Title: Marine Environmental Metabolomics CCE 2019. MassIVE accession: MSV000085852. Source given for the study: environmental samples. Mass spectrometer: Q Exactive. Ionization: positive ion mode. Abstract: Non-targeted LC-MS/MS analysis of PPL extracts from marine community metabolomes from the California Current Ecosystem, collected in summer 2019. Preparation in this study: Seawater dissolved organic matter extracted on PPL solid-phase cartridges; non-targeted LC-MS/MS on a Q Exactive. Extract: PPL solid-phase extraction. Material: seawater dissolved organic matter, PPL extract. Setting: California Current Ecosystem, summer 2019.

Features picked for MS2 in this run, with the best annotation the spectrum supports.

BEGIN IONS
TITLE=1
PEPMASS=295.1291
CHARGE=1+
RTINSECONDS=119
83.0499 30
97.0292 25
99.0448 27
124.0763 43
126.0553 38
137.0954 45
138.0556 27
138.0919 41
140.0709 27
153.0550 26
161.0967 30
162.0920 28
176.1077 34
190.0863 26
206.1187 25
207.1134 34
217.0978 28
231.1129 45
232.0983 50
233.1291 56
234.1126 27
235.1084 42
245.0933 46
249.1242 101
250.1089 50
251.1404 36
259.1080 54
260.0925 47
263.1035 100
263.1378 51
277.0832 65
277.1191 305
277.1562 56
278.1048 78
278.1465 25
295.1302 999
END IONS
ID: Composition C14H19N2O5+; not identified further. (p = 1.00).
Peaks: 295.1302 C14H19N2O5+ precursor; 277.1191 C14H17N2O4+; 263.1035 C13H15N2O4+; 260.0925 C14H14NO4+; 259.1080 C14H15N2O3+; 251.1404 C13H19N2O3+; 250.1089 C13H16NO4+; 249.1242 C13H17N2O3+; 245.0933 C13H13N2O3+; 235.1084 C12H15N2O3+; 234.1126 C13H16NO3+; 233.1291 C13H17N2O2+; 232.0983 C13H14NO3+; 231.1129 C13H15N2O2+; 217.0978 C12H13N2O2+; 207.1134 C11H15N2O2+; 206.1187 C12H16NO2+; 190.0863 C11H12NO2+; 176.1077 C11H14NO+; 162.0920 C10H12NO+; 161.0967 C11H13O+; 153.0550 C8H9O3+; 140.0709 C7H10NO2+; 138.0919 C8H12NO+; 138.0556 C7H8NO2+; 126.0553 C6H8NO2+; 124.0763 C7H10NO+; 99.0448 C5H7O2+; 97.0292 C5H5O2+; 83.0499 C5H7O+

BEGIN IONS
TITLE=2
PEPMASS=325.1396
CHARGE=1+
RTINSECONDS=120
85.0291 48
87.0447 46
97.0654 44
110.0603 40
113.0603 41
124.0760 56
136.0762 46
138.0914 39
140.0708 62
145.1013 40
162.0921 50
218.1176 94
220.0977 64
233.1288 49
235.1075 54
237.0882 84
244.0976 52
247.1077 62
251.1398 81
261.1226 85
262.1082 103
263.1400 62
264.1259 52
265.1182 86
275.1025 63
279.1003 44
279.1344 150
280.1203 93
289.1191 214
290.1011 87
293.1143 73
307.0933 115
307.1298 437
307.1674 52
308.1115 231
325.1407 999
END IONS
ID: Composition C15H21N2O6+; not identified further. (p = 0.99).
Peaks: 325.1407 C15H21N2O6+ precursor; 307.1298 C15H19N2O5+; 293.1143 C14H17N2O5+; 289.1191 C15H17N2O4+; 279.1344 C14H19N2O4+; 265.1182 C13H17N2O4+; 263.1400 C14H19N2O3+; 262.1082 C14H16NO4+; 251.1398 C13H19N2O3+; 247.1077 C13H15N2O3+; 244.0976 C14H14NO3+; 237.0882 C11H13N2O4+; 233.1288 C13H17N2O2+; 220.0977 C12H14NO3+; 218.1176 C13H16NO2+; 162.0921 C10H12NO+; 145.1013 C11H13+; 140.0708 C7H10NO2+; 138.0914 C8H12NO+; 136.0762 C8H10NO+; 124.0760 C7H10NO+; 113.0603 C6H9O2+; 110.0603 C6H8NO+; 97.0654 C6H9O+; 87.0447 C4H7O2+; 85.0291 C4H5O2+

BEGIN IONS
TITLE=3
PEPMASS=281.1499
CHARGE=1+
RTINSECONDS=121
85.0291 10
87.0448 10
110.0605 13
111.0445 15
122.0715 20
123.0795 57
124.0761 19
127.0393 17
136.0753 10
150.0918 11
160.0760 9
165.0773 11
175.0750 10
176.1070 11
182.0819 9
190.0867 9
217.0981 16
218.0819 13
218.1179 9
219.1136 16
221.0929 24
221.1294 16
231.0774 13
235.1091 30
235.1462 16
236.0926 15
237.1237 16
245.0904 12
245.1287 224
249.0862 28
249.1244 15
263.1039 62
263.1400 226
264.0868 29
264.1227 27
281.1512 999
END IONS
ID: Composition C14H21N2O4+; not identified further. (p = 1.00).
Peaks: 281.1512 C14H21N2O4+ precursor; 263.1400 C14H19N2O3+; 249.1244 C13H17N2O3+; 245.1287 C14H17N2O2+; 237.1237 C12H17N2O3+; 236.0926 C12H14NO4+; 235.1091 C12H15N2O3+; 221.1294 C12H17N2O2+; 221.0929 C11H13N2O3+; 219.1136 C12H15N2O2+; 218.0819 C12H12NO3+; 217.0981 C12H13N2O2+; 190.0867 C11H12NO2+; 176.1070 C11H14NO+; 175.0750 C11H11O2+; 150.0918 C9H12NO+; 136.0753 C8H10NO+; 127.0393 C6H7O3+; 124.0761 C7H10NO+; 111.0445 C6H7O2+; 110.0605 C6H8NO+; 87.0448 C4H7O2+; 85.0291 C4H5O2+

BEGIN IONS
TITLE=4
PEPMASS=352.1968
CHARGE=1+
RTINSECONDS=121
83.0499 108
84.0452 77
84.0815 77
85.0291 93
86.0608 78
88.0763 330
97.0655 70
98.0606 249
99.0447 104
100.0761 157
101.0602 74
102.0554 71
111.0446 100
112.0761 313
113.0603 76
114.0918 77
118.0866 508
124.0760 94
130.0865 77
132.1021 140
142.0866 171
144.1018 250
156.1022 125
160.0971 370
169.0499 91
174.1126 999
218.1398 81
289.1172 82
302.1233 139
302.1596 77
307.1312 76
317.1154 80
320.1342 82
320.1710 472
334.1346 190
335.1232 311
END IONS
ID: Ion C15H30NO8+, likely [M+H]+ of C15H29NO8; structure open. (p = 0.97).
Peaks: 320.1710 C14H26NO7+; 218.1398 C10H20NO4+; 174.1126 C8H16NO3+; 169.0499 C8H9O4+; 160.0971 C7H14NO3+; 156.1022 C8H14NO2+; 144.1018 C7H14NO2+; 142.0866 C7H12NO2+; 132.1021 C6H14NO2+; 130.0865 C6H12NO2+; 124.0760 C7H10NO+; 118.0866 C5H12NO2+; 114.0918 C6H12NO+; 113.0603 C6H9O2+; 112.0761 C6H10NO+; 111.0446 C6H7O2+; 102.0554 C4H8NO2+; 101.0602 C5H9O2+; 100.0761 C5H10NO+; 99.0447 C5H7O2+; 98.0606 C5H8NO+; 97.0655 C6H9O+; 88.0763 C4H10NO+; 86.0608 C4H8NO+; 85.0291 C4H5O2+; 84.0815 C5H10N+; 84.0452 C4H6NO+; 83.0499 C5H7O+

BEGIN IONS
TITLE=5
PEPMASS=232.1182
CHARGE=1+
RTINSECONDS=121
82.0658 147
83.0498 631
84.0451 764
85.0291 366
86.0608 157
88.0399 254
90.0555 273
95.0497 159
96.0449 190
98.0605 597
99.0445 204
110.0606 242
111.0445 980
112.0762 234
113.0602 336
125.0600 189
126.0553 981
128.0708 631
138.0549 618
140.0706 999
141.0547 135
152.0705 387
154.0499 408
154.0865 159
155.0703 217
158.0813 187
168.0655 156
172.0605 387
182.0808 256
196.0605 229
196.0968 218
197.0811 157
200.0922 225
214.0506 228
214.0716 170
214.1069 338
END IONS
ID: Composition C10H18NO5+; not identified further. (p = 1.00).
Peaks: 200.0922 C9H14NO4+; 197.0811 C10H13O4+; 196.0968 C10H14NO3+; 182.0808 C9H12NO3+; 172.0605 C7H10NO4+; 168.0655 C8H10NO3+; 158.0813 C7H12NO3+; 155.0703 C8H11O3+; 154.0865 C8H12NO2+; 154.0499 C7H8NO3+; 152.0705 C8H10NO2+; 141.0547 C7H9O3+; 140.0706 C7H10NO2+; 138.0549 C7H8NO2+; 128.0708 C6H10NO2+; 126.0553 C6H8NO2+; 125.0600 C7H9O2+; 113.0602 C6H9O2+; 112.0762 C6H10NO+; 111.0445 C6H7O2+; 110.0606 C6H8NO+; 99.0445 C5H7O2+; 98.0605 C5H8NO+; 96.0449 C5H6NO+; 95.0497 C6H7O+; 90.0555 C3H8NO2+; 88.0399 C3H6NO2+; 86.0608 C4H8NO+; 85.0291 C4H5O2+; 84.0451 C4H6NO+; 83.0498 C5H7O+; 82.0658 C5H8N+

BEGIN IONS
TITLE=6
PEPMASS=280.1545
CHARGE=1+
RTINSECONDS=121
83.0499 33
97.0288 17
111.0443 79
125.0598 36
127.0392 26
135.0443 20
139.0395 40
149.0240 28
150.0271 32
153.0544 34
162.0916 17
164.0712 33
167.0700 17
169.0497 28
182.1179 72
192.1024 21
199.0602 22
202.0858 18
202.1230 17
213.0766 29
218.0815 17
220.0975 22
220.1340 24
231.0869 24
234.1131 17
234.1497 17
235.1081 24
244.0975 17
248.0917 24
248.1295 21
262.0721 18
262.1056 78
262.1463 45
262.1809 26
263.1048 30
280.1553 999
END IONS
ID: Composition C15H22NO4+; not identified further. (p = 0.99).
Peaks: 280.1553 C15H22NO4+ precursor; 248.1295 C14H18NO3+; 234.1497 C14H20NO2+; 234.1131 C13H16NO3+; 220.1340 C13H18NO2+; 220.0975 C12H14NO3+; 218.0815 C12H12NO3+; 202.1230 C13H16NO+; 192.1024 C11H14NO2+; 182.1179 C10H16NO2+; 169.0497 C8H9O4+; 167.0700 C9H11O3+; 164.0712 C9H10NO2+; 162.0916 C10H12NO+; 153.0544 C8H9O3+; 149.0240 C8H5O3+; 139.0395 C7H7O3+; 135.0443 C8H7O2+; 127.0392 C6H7O3+; 125.0598 C7H9O2+; 111.0443 C6H7O2+; 97.0288 C5H5O2+; 83.0499 C5H7O+

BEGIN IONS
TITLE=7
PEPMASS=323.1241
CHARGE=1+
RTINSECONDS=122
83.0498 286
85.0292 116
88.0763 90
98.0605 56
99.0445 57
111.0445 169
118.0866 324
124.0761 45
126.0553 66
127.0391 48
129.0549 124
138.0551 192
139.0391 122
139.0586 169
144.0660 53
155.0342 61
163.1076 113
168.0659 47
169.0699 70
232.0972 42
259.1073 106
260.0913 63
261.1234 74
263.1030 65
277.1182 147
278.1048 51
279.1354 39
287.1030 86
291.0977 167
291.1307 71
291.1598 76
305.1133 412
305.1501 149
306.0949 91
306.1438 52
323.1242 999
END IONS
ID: Composition C15H19N2O6+; not identified further. (p = 0.98).
Peaks: 323.1242 C15H19N2O6+ precursor; 305.1133 C15H17N2O5+; 291.0977 C14H15N2O5+; 287.1030 C15H15N2O4+; 279.1354 C14H19N2O4+; 277.1182 C14H17N2O4+; 263.1030 C13H15N2O4+; 261.1234 C14H17N2O3+; 232.0972 C13H14NO3+; 168.0659 C8H10NO3+; 155.0342 C7H7O4+; 144.0660 C6H10NO3+; 139.0391 C7H7O3+; 138.0551 C7H8NO2+; 129.0549 C6H9O3+; 127.0391 C6H7O3+; 126.0553 C6H8NO2+; 124.0761 C7H10NO+; 118.0866 C5H12NO2+; 111.0445 C6H7O2+; 99.0445 C5H7O2+; 98.0605 C5H8NO+; 88.0763 C4H10NO+; 85.0292 C4H5O2+; 83.0498 C5H7O+

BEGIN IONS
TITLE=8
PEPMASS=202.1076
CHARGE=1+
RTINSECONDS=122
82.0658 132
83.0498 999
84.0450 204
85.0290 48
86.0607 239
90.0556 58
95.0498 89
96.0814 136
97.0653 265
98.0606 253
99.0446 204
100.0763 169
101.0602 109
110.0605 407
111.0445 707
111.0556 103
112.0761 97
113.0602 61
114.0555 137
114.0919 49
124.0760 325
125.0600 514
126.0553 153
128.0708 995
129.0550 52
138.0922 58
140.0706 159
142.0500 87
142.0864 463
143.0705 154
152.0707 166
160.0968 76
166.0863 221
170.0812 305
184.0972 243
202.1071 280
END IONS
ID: Composition C9H16NO4+; not identified further. (p = 1.00).
Peaks: 202.1071 C9H16NO4+ precursor; 184.0972 C9H14NO3+; 170.0812 C8H12NO3+; 166.0863 C9H12NO2+; 160.0968 C7H14NO3+; 152.0707 C8H10NO2+; 143.0705 C7H11O3+; 142.0864 C7H12NO2+; 142.0500 C6H8NO3+; 140.0706 C7H10NO2+; 138.0922 C8H12NO+; 129.0550 C6H9O3+; 128.0708 C6H10NO2+; 126.0553 C6H8NO2+; 125.0600 C7H9O2+; 124.0760 C7H10NO+; 114.0919 C6H12NO+; 114.0555 C5H8NO2+; 113.0602 C6H9O2+; 112.0761 C6H10NO+; 111.0445 C6H7O2+; 110.0605 C6H8NO+; 101.0602 C5H9O2+; 100.0763 C5H10NO+; 99.0446 C5H7O2+; 98.0606 C5H8NO+; 97.0653 C6H9O+; 96.0814 C6H10N+; 95.0498 C6H7O+; 90.0556 C3H8NO2+; 86.0607 C4H8NO+; 85.0290 C4H5O2+; 84.0450 C4H6NO+; 83.0498 C5H7O+; 82.0658 C5H8N+
